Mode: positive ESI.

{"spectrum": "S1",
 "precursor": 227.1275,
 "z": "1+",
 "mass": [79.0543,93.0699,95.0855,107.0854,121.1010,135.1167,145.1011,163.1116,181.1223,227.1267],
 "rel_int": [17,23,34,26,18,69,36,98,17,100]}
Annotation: Likely formula C12H18O4 ([M+H]+, ion C12H19O4+). Estimated probability 0.91. Retention time: 3.9 min.
Assigned peaks: 227.1267 precursor; 181.1223 C11H17O2+ (CH2O2 lost); 163.1116 C11H15O+ (CH2O2 + H2O lost); 145.1011 C11H13+ (CH6O4 lost); 135.1167 C10H15+ (C2H4O4 lost); 121.1010 C9H13+; 107.0854 C8H11+; 95.0855 C7H11+; 93.0699 C7H9+; 79.0543 C6H7+

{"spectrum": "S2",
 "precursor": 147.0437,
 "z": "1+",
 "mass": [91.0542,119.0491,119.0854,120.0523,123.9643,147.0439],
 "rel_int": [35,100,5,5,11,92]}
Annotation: Ion formula C9H7O2+; adduct and structure open. Estimated probability 1.00. Retention time: 3.9 min.
Assigned peaks: 147.0439 precursor; 119.0491 C8H7O+ (CO lost); 91.0542 C7H7+ (C2O2 lost)

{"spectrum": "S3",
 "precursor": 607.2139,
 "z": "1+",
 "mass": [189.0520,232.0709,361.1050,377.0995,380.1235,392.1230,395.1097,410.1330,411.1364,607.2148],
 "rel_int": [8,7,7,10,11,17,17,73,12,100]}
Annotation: Likely formula C31H36O11 ([M+Na]+, ion C31H36NaO11+). Likely class: 2-arylbenzofuran flavonoids. Estimated probability 0.96. Retention time: 3.9 min.
Assigned peaks: 607.2148 precursor; 410.1330 C21H23NaO7+•; 395.1097 C20H20NaO7+; 392.1230 C21H21NaO6+•; 380.1235 C20H21NaO6+•; 377.0995 C20H18NaO6+; 361.1050 C20H18NaO5+; 189.0520 C9H10NaO3+
Possible structures for C31H36O11 [M+Na]+ (probability): buddlenol B, COc1cc(C(O)C(CO)Oc2c(OC)cc(C3Oc4c(OC)cc(C=CCO)cc4C3CO)cc2OC)ccc1O: 0.47; other: 0.53

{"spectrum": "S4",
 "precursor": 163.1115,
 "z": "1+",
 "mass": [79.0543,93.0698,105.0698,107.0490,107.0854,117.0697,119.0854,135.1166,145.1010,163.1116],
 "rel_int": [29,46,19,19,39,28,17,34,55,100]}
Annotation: Ion formula C11H15O+; adduct and structure open. Estimated probability 1.00. Retention time: 3.9 min.
Assigned peaks: 163.1116 precursor; 145.1010 C11H13+ (H2O lost); 135.1166 C10H15+ (CO lost); 119.0854 C9H11+ (C2H4O lost); 117.0697 C9H9+ (C2H6O lost); 107.0854 C8H11+ (C3H4O lost); 107.0490 C7H7O+ (C4H8 lost); 105.0698 C8H9+ (C3H6O lost); 93.0698 C7H9+ (C4H6O lost); 79.0543 C6H7+ (C5H8O lost)

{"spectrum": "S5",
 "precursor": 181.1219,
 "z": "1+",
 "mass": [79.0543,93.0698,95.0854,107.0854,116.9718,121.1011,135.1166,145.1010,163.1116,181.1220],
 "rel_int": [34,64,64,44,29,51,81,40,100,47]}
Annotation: Ion formula C11H17O2+; adduct and structure open. Likely class: Benzofurans. Estimated probability 1.00. May be an in-source fragment of S1. Retention time: 3.9 min.
Assigned peaks: 181.1220 precursor; 163.1116 C11H15O+ (H2O lost); 145.1010 C11H13+ (2 H2O lost); 135.1166 C10H15+ (CH2O2 lost); 121.1011 C9H13+ (C2H4O2 lost); 107.0854 C8H11+ (C3H6O2 lost); 95.0854 C7H11+ (C4H6O2 lost); 93.0698 C7H9+ (C4H8O2 lost); 79.0543 C6H7+

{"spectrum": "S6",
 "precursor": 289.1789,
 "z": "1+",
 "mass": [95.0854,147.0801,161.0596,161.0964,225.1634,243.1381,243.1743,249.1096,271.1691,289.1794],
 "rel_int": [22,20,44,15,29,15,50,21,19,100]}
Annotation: Ion formula C18H25O3+; adduct and structure open. Estimated probability 1.00. Retention time: 3.9 min.
Assigned peaks: 289.1794 precursor; 271.1691 C18H23O2+ (H2O lost); 243.1743 C17H23O+ (CH2O2 lost); 243.1381 C16H19O2+ (C2H6O lost); 225.1634 C17H21+ (CH2O2 + H2O lost); 161.0964 C11H13O+; 161.0596 C10H9O2+; 147.0801 C10H11O+; 95.0854 C7H11+

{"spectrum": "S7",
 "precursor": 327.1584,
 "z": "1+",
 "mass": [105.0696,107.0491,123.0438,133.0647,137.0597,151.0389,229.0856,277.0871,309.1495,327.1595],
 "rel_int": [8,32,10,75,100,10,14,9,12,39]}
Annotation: Ion formula C20H23O4+; adduct and structure open. Estimated probability 1.00. Retention time: 3.9 min.
Assigned peaks: 327.1595 precursor; 309.1495 C20H21O3+ (H2O lost); 229.0856 C14H13O3+ (C6H10O lost); 151.0389 C8H7O3+; 137.0597 C8H9O2+; 133.0647 C9H9O+; 123.0438 C7H7O2+; 107.0491 C7H7O+; 105.0696 C8H9+

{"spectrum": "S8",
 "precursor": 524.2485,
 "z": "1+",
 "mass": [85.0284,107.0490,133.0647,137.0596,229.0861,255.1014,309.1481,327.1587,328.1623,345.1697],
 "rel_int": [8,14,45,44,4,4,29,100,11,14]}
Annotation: Likely formula C26H34O10 ([M+NH4]+, ion C26H38NO10+). Estimated probability 0.99. Retention time: 3.9 min.
Assigned peaks: 345.1697 C20H25O5+; 327.1587 C20H23O4+; 255.1014 C16H15O3+; 229.0861 C14H13O3+; 137.0596 C8H9O2+; 133.0647 C9H9O+; 107.0490 C7H7O+; 85.0284 C4H5O2+

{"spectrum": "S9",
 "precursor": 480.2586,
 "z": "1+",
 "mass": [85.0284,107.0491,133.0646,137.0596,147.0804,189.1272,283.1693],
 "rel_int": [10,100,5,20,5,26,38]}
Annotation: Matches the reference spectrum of 2-[1,7-bis(4-hydroxyphenyl)heptan-3-yloxy]-6-(hydroxymethyl)oxane-3,4,5-triol. Formula C25H34O8, ion [M+NH4]+, structure OCC1OC(OC(CCCCc2ccc(O)cc2)CCc2ccc(O)cc2)C(O)C(O)C1O. A positional isomer or stereoisomer could give the same spectrum. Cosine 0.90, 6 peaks. Retention time: 3.9 min.
Assigned peaks: 283.1693 C19H23O2+; 189.1272 C13H17O+; 147.0804 C10H11O+; 133.0646 C9H9O+; 107.0491 C7H7O+; 85.0284 C4H5O2+

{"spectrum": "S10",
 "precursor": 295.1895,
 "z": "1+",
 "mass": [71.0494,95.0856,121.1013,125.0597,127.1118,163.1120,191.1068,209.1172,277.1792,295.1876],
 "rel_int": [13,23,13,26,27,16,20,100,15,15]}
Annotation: Ion formula C17H27O4+; adduct and structure open. Estimated probability 1.00. Retention time: 4.0 min.
Assigned peaks: 295.1876 precursor; 277.1792 C17H25O3+ (H2O lost); 209.1172 C12H17O3+ (C5H10O lost); 191.1068 C12H15O2+; 163.1120 C11H15O+; 127.1118 C8H15O+; 125.0597 C7H9O2+; 121.1013 C9H13+; 95.0856 C7H11+; 71.0494 C4H7O+

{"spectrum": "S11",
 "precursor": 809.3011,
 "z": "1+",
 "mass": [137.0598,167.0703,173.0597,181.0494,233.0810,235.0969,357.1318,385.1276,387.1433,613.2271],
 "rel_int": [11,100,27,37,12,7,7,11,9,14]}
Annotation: Likely formula C42H48O16 ([M+H]+, ion C42H49O16+). Estimated probability 0.94. Retention time: 4.0 min.
Assigned peaks: 613.2271 C32H37O12+; 387.1433 C21H23O7+; 385.1276 C21H21O7+; 235.0969 C13H15O4+; 233.0810 C13H13O4+; 181.0494 C9H9O4+; 173.0597 C11H9O2+; 167.0703 C9H11O3+; 137.0598 C8H9O2+

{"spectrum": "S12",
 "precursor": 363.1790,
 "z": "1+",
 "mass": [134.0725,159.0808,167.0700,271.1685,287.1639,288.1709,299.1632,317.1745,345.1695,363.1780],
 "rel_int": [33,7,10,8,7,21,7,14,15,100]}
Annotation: Likely formula C20H26O6 ([M+H]+, ion C20H27O6+). Estimated probability 0.84. Retention time: 4.0 min.
Assigned peaks: 363.1780 precursor; 345.1695 C20H25O5+ (H2O lost); 317.1745 C19H25O4+ (CH2O2 lost); 299.1632 C19H23O3+ (CH2O2 + H2O lost); 288.1709 C18H24O3+•; 287.1639 C18H23O3+ (C2H4O3 lost); 271.1685 C18H23O2+ (C2H4O4 lost); 167.0700 C9H11O3+; 159.0808 C11H11O+; 134.0725 C9H10O+•

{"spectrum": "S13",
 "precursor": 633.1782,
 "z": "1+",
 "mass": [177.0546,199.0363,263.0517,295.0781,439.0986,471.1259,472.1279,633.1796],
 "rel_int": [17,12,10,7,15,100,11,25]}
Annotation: Likely formula C28H34O15 ([M+Na]+, ion C28H34NaO15+). Estimated probability 0.99. Retention time: 4.0 min.
Assigned peaks: 633.1796 precursor; 471.1259 C22H24NaO10+; 439.0986 C21H20NaO9+; 295.0781 C12H16NaO7+; 263.0517 C11H12NaO6+; 199.0363 C10H8NaO3+; 177.0546 C10H9O3+
Possible structures for C28H34O15 [M+Na]+ (probability): COC(=O)CC1C(C(=O)OC)=COC(OC2OC(CO)C(O)C(O)C2O)C1=CCOC(=O)C=Cc1ccc(O)c(OC)c1 (in silico): 0.15; other: 0.85

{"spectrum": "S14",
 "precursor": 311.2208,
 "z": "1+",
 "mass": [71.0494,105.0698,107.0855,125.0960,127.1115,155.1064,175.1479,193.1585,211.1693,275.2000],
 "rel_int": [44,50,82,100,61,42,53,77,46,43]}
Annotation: Ion formula C18H31O4+; adduct and structure open. Estimated probability 1.00. Retention time: 4.0 min.
Assigned peaks: 275.2000 C18H27O2+ (2 H2O lost); 211.1693 C13H23O2+; 193.1585 C13H21O+; 175.1479 C13H19+; 155.1064 C9H15O2+; 127.1115 C8H15O+; 125.0960 C8H13O+; 107.0855 C8H11+; 105.0698 C8H9+; 71.0494 C4H7O+

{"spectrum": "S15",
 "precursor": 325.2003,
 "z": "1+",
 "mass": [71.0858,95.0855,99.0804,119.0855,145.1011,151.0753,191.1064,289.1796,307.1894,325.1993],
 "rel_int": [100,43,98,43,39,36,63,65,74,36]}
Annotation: Ion formula C18H29O5+; adduct and structure open. Estimated probability 1.00. Retention time: 4.0 min.
Assigned peaks: 325.1993 precursor; 307.1894 C18H27O4+ (H2O lost); 289.1796 C18H25O3+ (2 H2O lost); 191.1064 C12H15O2+; 151.0753 C9H11O2+; 145.1011 C11H13+; 119.0855 C9H11+; 99.0804 C6H11O+; 95.0855 C7H11+; 71.0858 C5H11+

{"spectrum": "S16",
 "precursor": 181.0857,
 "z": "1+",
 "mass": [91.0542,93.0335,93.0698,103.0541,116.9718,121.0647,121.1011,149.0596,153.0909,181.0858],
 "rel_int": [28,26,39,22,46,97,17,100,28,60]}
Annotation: Ion formula C10H13O3+; adduct and structure open. Estimated probability 1.00. Retention time: 4.0 min.
Assigned peaks: 181.0858 precursor; 153.0909 C9H13O2+ (CO lost); 149.0596 C9H9O2+ (CH4O lost); 121.0647 C8H9O+ (C2H4O2 lost); 103.0541 C8H7+ (C2H6O3 lost); 93.0698 C7H9+ (C3H4O3 lost); 93.0335 C6H5O+ (C4H8O2 lost); 91.0542 C7H7+ (C3H6O3 lost)

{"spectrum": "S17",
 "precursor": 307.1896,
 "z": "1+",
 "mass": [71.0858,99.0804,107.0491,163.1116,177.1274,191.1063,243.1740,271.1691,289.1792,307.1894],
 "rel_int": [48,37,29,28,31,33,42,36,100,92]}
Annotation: Ion formula C18H27O4+; adduct and structure open. Estimated probability 1.00. Retention time: 4.0 min.
Assigned peaks: 307.1894 precursor; 289.1792 C18H25O3+ (H2O lost); 271.1691 C18H23O2+ (2 H2O lost); 243.1740 C17H23O+ (CH2O2 + H2O lost); 191.1063 C12H15O2+; 177.1274 C12H17O+; 163.1116 C11H15O+; 107.0491 C7H7O+; 99.0804 C6H11O+; 71.0858 C5H11+

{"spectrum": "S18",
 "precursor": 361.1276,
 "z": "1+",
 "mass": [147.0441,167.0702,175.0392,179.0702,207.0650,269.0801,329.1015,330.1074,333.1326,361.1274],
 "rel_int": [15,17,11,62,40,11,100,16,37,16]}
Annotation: Likely formula C19H20O7 ([M+H]+, ion C19H21O7+). Estimated probability 0.73. Retention time: 4.0 min.
Assigned peaks: 361.1274 precursor; 333.1326 C18H21O6+ (CO lost); 329.1015 C18H17O6+ (CH4O lost); 269.0801 C16H13O4+ (C3H8O3 lost); 207.0650 C11H11O4+; 179.0702 C10H11O3+; 175.0392 C10H7O3+; 167.0702 C9H11O3+; 147.0441 C9H7O2+

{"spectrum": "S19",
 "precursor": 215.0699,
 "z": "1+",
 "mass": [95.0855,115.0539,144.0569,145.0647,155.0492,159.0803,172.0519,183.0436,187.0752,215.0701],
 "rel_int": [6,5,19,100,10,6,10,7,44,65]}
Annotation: Ion formula C13H11O3+; adduct and structure open. Estimated probability 1.00. Retention time: 4.0 min.
Assigned peaks: 215.0701 precursor; 187.0752 C12H11O2+ (CO lost); 183.0436 C12H7O2+ (CH4O lost); 172.0519 C11H8O2+•; 159.0803 C11H11O+ (C2O2 lost); 155.0492 C11H7O+ (C2H4O2 lost); 145.0647 C10H9O+ (C3H2O2 lost); 144.0569 C10H8O+•; 115.0539 C9H7+

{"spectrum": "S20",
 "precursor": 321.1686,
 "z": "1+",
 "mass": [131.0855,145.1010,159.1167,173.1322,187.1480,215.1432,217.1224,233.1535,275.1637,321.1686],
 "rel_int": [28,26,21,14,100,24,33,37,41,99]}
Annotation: Likely formula C18H24O5 ([M+H]+, ion C18H25O5+). Estimated probability 0.76. Retention time: 4.0 min.
Assigned peaks: 321.1686 precursor; 275.1637 C17H23O3+ (CH2O2 lost); 233.1535 C15H21O2+ (C3H4O3 lost); 217.1224 C14H17O2+; 215.1432 C15H19O+; 187.1480 C14H19+; 173.1322 C13H17+; 159.1167 C12H15+; 145.1010 C11H13+; 131.0855 C10H11+

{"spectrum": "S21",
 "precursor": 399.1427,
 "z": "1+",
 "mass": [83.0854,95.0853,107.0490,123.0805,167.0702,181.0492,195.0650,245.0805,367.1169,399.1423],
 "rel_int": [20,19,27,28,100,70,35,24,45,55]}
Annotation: Ion formula C22H23O7+; adduct and structure open. Estimated probability 0.99. Retention time: 4.0 min.
Assigned peaks: 399.1423 precursor; 367.1169 C21H19O6+ (CH4O lost); 245.0805 C14H13O4+; 195.0650 C10H11O4+; 181.0492 C9H9O4+; 167.0702 C9H11O3+; 123.0805 C8H11O+; 107.0490 C7H7O+; 95.0853 C7H11+; 83.0854 C6H11+

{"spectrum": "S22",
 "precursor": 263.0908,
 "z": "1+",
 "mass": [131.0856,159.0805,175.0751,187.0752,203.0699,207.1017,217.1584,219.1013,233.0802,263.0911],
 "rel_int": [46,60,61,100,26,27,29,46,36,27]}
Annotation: Ion formula C14H15O5+; adduct and structure open. Estimated probability 1.00. Retention time: 4.1 min.
Assigned peaks: 263.0911 precursor; 233.0802 C13H13O4+ (CH2O lost); 219.1013 C13H15O3+ (CO2 lost); 207.1017 C12H15O3+ (C2O2 lost); 203.0699 C12H11O3+ (C2H4O2 lost); 187.0752 C12H11O2+ (C2H4O3 lost); 175.0751 C11H11O2+ (C3H4O3 lost); 159.0805 C11H11O+; 131.0856 C10H11+

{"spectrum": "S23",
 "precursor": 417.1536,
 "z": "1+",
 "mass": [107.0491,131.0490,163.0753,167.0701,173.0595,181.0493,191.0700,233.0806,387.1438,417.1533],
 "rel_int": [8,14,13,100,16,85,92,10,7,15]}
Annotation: Ion formula C22H25O8+; adduct and structure open. Likely class: Furanoid lignans. Estimated probability 1.00. Retention time: 4.1 min.
Assigned peaks: 417.1533 precursor; 387.1438 C21H23O7+ (CH2O lost); 233.0806 C13H13O4+; 191.0700 C11H11O3+; 181.0493 C9H9O4+; 173.0595 C11H9O2+; 167.0701 C9H11O3+; 163.0753 C10H11O2+; 131.0490 C9H7O+; 107.0491 C7H7O+

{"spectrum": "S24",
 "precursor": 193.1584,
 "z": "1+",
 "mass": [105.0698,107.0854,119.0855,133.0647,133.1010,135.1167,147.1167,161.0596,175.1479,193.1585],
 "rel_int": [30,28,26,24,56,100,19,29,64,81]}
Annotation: Ion formula C13H21O+; adduct and structure open. Estimated probability 0.98. Retention time: 4.1 min.
Assigned peaks: 193.1585 precursor; 175.1479 C13H19+ (H2O lost); 147.1167 C11H15+ (C2H6O lost); 135.1167 C10H15+ (C3H6O lost); 133.1010 C10H13+ (C3H8O lost); 119.0855 C9H11+ (C4H10O lost); 107.0854 C8H11+ (C5H10O lost); 105.0698 C8H9+ (C5H12O lost)
Possible structures for C13H20O [M+H]+ (probability): Ionone, CC(=O)C=CC1C(C)=CCCC1(C)C: 0.44; 1-(3-methyl-6-prop-1-en-2-ylcyclohex-2-en-1-yl)propan-2-one, C=C(C)C1CCC(C)=CC1CC(C)=O: 0.05; other: 0.51

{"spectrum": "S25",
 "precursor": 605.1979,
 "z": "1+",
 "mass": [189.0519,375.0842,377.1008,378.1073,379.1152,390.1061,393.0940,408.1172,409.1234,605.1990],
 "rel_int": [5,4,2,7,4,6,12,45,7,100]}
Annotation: Likely formula C31H34O11 ([M+Na]+, ion C31H34NaO11+). Likely class: 2-arylbenzofuran flavonoids. Estimated probability 0.98. Retention time: 4.1 min.
Assigned peaks: 605.1990 precursor; 408.1172 C21H21NaO7+•; 393.0940 C20H18NaO7+; 390.1061 C21H19NaO6+•; 379.1152 C20H20NaO6+; 378.1073 C20H19NaO6+•; 375.0842 C20H16NaO6+; 189.0519 C9H10NaO3+
Possible structures for C31H34O11 [M+Na]+ (probability): buddlenol A, COc1cc(C(O)C(CO)Oc2c(OC)cc(C3Oc4c(OC)cc(C=CC=O)cc4C3CO)cc2OC)ccc1O: 0.48; other: 0.52

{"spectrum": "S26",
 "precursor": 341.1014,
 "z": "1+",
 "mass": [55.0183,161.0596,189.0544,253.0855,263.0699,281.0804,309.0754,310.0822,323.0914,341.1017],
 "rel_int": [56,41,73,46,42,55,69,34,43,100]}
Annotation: Ion formula C19H17O6+; adduct and structure open. Estimated probability 1.00. Retention time: 4.1 min.
Assigned peaks: 341.1017 precursor; 323.0914 C19H15O5+ (H2O lost); 309.0754 C18H13O5+ (CH4O lost); 281.0804 C17H13O4+ (C2H4O2 lost); 263.0699 C17H11O3+ (C2H6O3 lost); 253.0855 C16H13O3+ (C3H4O3 lost); 189.0544 C11H9O3+; 161.0596 C10H9O2+; 55.0183 C3H3O+

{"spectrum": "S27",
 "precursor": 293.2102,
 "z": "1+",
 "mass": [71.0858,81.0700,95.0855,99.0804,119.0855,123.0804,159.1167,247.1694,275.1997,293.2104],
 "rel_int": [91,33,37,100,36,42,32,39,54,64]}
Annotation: Ion formula C18H29O3+; adduct and structure open. Estimated probability 1.00. Retention time: 4.1 min.
Assigned peaks: 293.2104 precursor; 275.1997 C18H27O2+ (H2O lost); 247.1694 C16H23O2+ (C2H6O lost); 159.1167 C12H15+; 123.0804 C8H11O+; 119.0855 C9H11+; 99.0804 C6H11O+; 95.0855 C7H11+; 81.0700 C6H9+; 71.0858 C5H11+

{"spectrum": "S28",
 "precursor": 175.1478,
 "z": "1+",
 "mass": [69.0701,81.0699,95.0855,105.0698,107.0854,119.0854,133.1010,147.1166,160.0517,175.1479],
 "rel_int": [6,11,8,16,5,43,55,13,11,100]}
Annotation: Ion formula C13H19+; adduct and structure open. Estimated probability 1.00. Retention time: 4.1 min.
Assigned peaks: 175.1479 precursor; 147.1166 C11H15+ (C2H4 lost); 133.1010 C10H13+ (C3H6 lost); 119.0854 C9H11+ (C4H8 lost); 107.0854 C8H11+ (C5H8 lost); 105.0698 C8H9+ (C5H10 lost); 95.0855 C7H11+ (C6H8 lost); 81.0699 C6H9+ (C7H10 lost); 69.0701 C5H9+
Possible structures for C13H20O [M+H-H2O]+ (probability): 2,5,5-trimethyl-1,3,6,7-tetrahydronaphthalen-2-ol, CC1(O)CC=C2C(=CCCC2(C)C)C1: 0.12; CC1=CC2=CC(O)CC(C)(C)C2CC1 (in silico): 0.03; other: 0.85

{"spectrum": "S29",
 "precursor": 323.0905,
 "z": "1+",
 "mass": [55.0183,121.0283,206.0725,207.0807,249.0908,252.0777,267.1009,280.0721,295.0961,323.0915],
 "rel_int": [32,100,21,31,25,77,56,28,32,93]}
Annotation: Ion formula C19H15O5+; adduct and structure open. Estimated probability 0.99. Retention time: 4.1 min.
Assigned peaks: 323.0915 precursor; 295.0961 C18H15O4+ (CO lost); 280.0721 C17H12O4+•; 267.1009 C17H15O3+ (C2O2 lost); 252.0777 C16H12O3+•; 249.0908 C17H13O2+ (C2H2O3 lost); 207.0807 C15H11O+; 206.0725 C15H10O+•; 121.0283 C7H5O2+; 55.0183 C3H3O+

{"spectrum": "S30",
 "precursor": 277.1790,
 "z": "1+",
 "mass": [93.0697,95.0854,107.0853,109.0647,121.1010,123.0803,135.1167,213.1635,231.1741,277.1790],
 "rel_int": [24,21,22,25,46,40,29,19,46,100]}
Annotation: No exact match. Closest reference: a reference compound, C=C1CCC2C(C)(C(=O)O)CCCC2(C)C1CCC(=CCO)CO ([M+H-H2O]+ 319.2268), shifted by -42.0470 (-C3H6). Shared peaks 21, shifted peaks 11. Ion formula C17H25O3+. Treat the relationship as a lead only. Retention time: 4.1 min.
Assigned peaks: 277.1790 precursor; 231.1741 C16H23O+ (CH2O2 lost); 213.1635 C16H21+ (CH2O2 + H2O lost); 135.1167 C10H15+; 123.0803 C8H11O+; 121.1010 C9H13+; 109.0647 C7H9O+; 107.0853 C8H11+; 95.0854 C7H11+; 93.0697 C7H9+

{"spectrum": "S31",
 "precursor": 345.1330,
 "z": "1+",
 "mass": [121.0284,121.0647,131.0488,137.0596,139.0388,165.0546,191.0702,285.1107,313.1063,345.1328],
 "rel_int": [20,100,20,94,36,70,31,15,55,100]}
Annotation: Ion formula C19H21O6+; adduct and structure open. Estimated probability 1.00. Retention time: 4.1 min.
Assigned peaks: 345.1328 precursor; 313.1063 C18H17O5+ (CH4O lost); 191.0702 C11H11O3+; 165.0546 C9H9O3+; 139.0388 C7H7O3+; 137.0596 C8H9O2+; 131.0488 C9H7O+; 121.0647 C8H9O+; 121.0284 C7H5O2+

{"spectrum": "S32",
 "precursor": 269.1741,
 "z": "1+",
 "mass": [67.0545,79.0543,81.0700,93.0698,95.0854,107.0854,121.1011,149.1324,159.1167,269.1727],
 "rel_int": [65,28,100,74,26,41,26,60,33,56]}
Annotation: Unknown. Retention time: 4.1 min.

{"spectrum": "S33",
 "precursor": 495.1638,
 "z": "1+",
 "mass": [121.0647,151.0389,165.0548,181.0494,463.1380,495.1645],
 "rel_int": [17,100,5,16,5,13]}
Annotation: Formula only (level 4): ion C27H27O9+; adduct uncertain. Retention time: 4.1 min.
Assigned peaks: 495.1645 precursor; 463.1380 C26H23O8+ (CH4O lost); 181.0494 C9H9O4+; 165.0548 C9H9O3+; 151.0389 C8H7O3+; 121.0647 C8H9O+

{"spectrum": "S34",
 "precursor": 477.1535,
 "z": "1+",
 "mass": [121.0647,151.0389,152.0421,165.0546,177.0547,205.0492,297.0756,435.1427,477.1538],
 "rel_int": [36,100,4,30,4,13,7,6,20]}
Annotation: The ion is best explained as C27H25O8+. Retention time: 4.2 min.
Assigned peaks: 477.1538 precursor; 435.1427 C25H23O7+ (C2H2O lost); 297.0756 C17H13O5+; 205.0492 C11H9O4+; 177.0547 C10H9O3+; 165.0546 C9H9O3+; 151.0389 C8H7O3+; 121.0647 C8H9O+

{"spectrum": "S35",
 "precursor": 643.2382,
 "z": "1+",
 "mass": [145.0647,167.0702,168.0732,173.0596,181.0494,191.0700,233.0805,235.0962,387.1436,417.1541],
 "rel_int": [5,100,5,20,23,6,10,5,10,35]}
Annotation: Likely formula C33H38O13 ([M+H]+, ion C33H39O13+). Likely class: Furanoid lignans. Estimated probability 0.92. Retention time: 4.2 min.
Assigned peaks: 417.1541 C22H25O8+; 387.1436 C21H23O7+; 235.0962 C13H15O4+; 233.0805 C13H13O4+; 191.0700 C11H11O3+; 181.0494 C9H9O4+; 173.0596 C11H9O2+; 167.0702 C9H11O3+; 145.0647 C10H9O+

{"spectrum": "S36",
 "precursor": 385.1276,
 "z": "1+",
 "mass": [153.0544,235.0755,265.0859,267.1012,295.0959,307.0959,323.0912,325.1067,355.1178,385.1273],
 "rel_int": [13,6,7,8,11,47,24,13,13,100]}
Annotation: Ion formula C21H21O7+; adduct and structure open. Estimated probability 1.00. Retention time: 4.2 min.
Assigned peaks: 385.1273 precursor; 355.1178 C20H19O6+ (CH2O lost); 325.1067 C19H17O5+ (C2H4O2 lost); 323.0912 C19H15O5+ (C2H6O2 lost); 307.0959 C19H15O4+ (C2H6O3 lost); 295.0959 C18H15O4+ (C3H6O3 lost); 267.1012 C17H15O3+; 265.0859 C17H13O3+; 235.0755 C16H11O2+; 153.0544 C8H9O3+

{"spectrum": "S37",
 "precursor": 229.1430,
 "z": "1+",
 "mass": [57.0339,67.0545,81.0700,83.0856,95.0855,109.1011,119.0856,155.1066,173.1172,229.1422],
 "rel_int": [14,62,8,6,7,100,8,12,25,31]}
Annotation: Likely formula C12H20O4 ([M+H]+, ion C12H21O4+). Estimated probability 0.96. Retention time: 4.2 min.
Assigned peaks: 229.1422 precursor; 173.1172 C9H17O3+ (C3H4O lost); 155.1066 C9H15O2+ (C3H6O2 lost); 119.0856 C9H11+; 109.1011 C8H13+; 95.0855 C7H11+; 83.0856 C6H11+; 81.0700 C6H9+; 67.0545 C5H7+; 57.0339 C3H5O+

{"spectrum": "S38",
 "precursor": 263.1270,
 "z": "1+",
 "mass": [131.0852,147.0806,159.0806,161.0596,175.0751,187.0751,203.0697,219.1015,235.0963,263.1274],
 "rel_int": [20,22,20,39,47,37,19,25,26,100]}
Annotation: Ion formula C15H19O4+; adduct and structure open. Estimated probability 0.99. Retention time: 4.2 min.
Assigned peaks: 263.1274 precursor; 235.0963 C13H15O4+ (C2H4 lost); 219.1015 C13H15O3+ (C2H4O lost); 203.0697 C12H11O3+ (C3H8O lost); 187.0751 C12H11O2+ (C3H8O2 lost); 175.0751 C11H11O2+ (C4H8O2 lost); 161.0596 C10H9O2+; 159.0806 C11H11O+; 147.0806 C10H11O+; 131.0852 C10H11+

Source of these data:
Mass spectrometer: Q Exactive
Preparation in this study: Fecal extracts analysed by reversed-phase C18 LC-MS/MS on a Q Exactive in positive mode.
Run type: medium control
Project: ONR Primary - Rat - fecal
